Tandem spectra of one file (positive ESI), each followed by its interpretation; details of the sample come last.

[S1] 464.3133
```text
	81.0700 / 9 C6H9+
	84.0809 / 9 C5H10N+
	95.0855 / 10 C7H11+
	98.9842 / 6 H4O4P+
	292.2994 / 100 C20H38N+
	293.3030 / 9
	310.3097 / 62 C20H40NO+
	390.2754 / 9 C20H41NO4P+ (C3H6O2 lost)
	446.3029 / 30 C23H45NO5P+ (H2O lost)
	464.3134 / 29 C23H47NO6P+ (precursor)
```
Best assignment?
Ion C23H47NO6P+, likely [M+H]+ of C23H46NO6P; structure open. Class: Glycerophospholipids. Estimated probability 0.98. Retention 393 s.
Ranked candidates for C23H46NO6P [M+H]+: CCCCCC=CCC=CCCCCCCCCNCCOP(=O)(O)OCC(O)CO (in silico) (0.13) | none of these (0.87)

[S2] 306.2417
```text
	81.0700 / 2 C6H9+
	91.0539 / 2 C7H7+
	95.0490 / 2 C6H7O+
	95.0854 / 4 C7H11+
	109.1010 / 2 C8H13+
	133.1011 / 2 C10H13+
	159.1167 / 1 C12H15+
	273.1837 / 2
	288.2314 / 5 C19H30NO+ (H2O lost)
	306.2419 / 100 C19H32NO2+ (precursor)
```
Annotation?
Ion formula C19H32NO2+; adduct and structure open. Estimated probability 0.98. Retention 393 s.

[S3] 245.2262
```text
	93.0699 / 21 C7H9+
	95.0856 / 24 C7H11+
	119.0855 / 22 C9H11+
	121.1013 / 32 C9H13+
	133.1009 / 32 C10H13+
	147.1166 / 24 C11H15+ (C7H14 lost)
	161.1323 / 31 C12H17+ (C6H12 lost)
	193.1174 / 21
	210.1088 / 26
	245.2259 / 100 C18H29+ (precursor)
```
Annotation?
Ion formula C18H29+; adduct and structure open. Estimated probability 1.00. Retention 393 s.

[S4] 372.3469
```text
	57.0704 / 56 C4H9+
	69.0702 / 87 C5H9+
	71.0859 / 37 C5H11+
	81.0700 / 67 C6H9+
	83.0857 / 98 C6H11+
	95.0855 / 76 C7H11+
	97.1012 / 100 C7H13+
	109.1012 / 37 C8H13+
	111.1169 / 54 C8H15+
	319.2998 / 34
```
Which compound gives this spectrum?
Level 3: related to FA 22:1 amide, with +H2O2 (+34.0055 Da). So [M+H]+ of C22H45NO3. The link is tentative. Retention 395 s.

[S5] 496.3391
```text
	60.0812 / 5 C3H10N+
	86.0965 / 15 C5H12N+
	104.1069 / 77 C5H14NO+
	105.1105 / 3
	124.9998 / 5 C2H6O4P+
	184.0733 / 100 C5H15NO4P+
	478.3283 / 4 C24H49NO6P+ (H2O lost)
	496.3398 / 10 C24H51NO7P+ (precursor)
```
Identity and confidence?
[M+H]+ of LPC 16:0, C24H50NO7P (rule-based lipid annotation). Retention 396 s.

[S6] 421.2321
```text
	141.0875 / 3
	146.9818 / 39 C2H5NaO4P+
	203.0427 / 8
	221.0541 / 10 C6H15NaO5P+
	275.1995 / 2
	321.1435 / 34 C12H27NaO6P+
	339.1575 / 4
	357.1704 / 2
	380.1883 / 3
	421.2303 / 100 C18H39NaO7P+ (precursor)
```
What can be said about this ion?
Ion C18H39NaO7P+, likely [M+Na]+ of C18H39O7P; structure open. Class: Organic phosphoric acids and derivatives. Estimated probability 0.99. Retention 397 s.
Ranked candidates for C18H39O7P [M+Na]+: Tri(butoxyethyl)phosphate, CCCCOCCOP(=O)(OCCOCCCC)OCCOCCCC (0.17) | none of these (0.83)

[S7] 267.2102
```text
	67.0546 / 21 C5H7+
	69.0702 / 20 C5H9+
	81.0700 / 29 C6H9+
	83.0856 / 21 C6H11+
	95.0855 / 38 C7H11+
	109.1013 / 25 C8H13+
	141.0698 / 26 C11H9+
	183.1167 / 42 C14H15+ (C6H12 lost)
	197.1322 / 20 C15H17+ (C5H10 lost)
	267.2102 / 100 C20H27+ (precursor)
```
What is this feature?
Ion formula C20H27+; adduct and structure open. Estimated probability 0.91. Retention 397 s.

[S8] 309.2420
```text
	67.0546 / 47 C5H7+
	69.0701 / 70 C5H9+
	81.0701 / 99 C6H9+
	83.0857 / 63 C6H11+
	93.0698 / 66 C7H9+
	95.0854 / 100 C7H11+
	97.1011 / 53 C7H13+
	109.1011 / 44 C8H13+
	121.1010 / 70 C9H13+
	135.1167 / 50 C10H15+
```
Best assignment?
Ion formula C19H33O3+; adduct and structure open. Estimated probability 1.00. Retention 400 s.

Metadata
Sample origin: Mus musculus
Mass spectrometer: Q Exactive
Preparation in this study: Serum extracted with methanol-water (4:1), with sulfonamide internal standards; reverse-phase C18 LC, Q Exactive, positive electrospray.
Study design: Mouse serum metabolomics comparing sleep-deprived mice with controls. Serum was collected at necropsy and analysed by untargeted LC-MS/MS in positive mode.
Sample metadata: strain: C57BL/6N; treatment: control (no sleep deprivation); extract: methanol-water (4:1); material: serum; method: C18 reverse phase, positive mode, Q Exactive; health: healthy
Title: ONR Primary - plasma
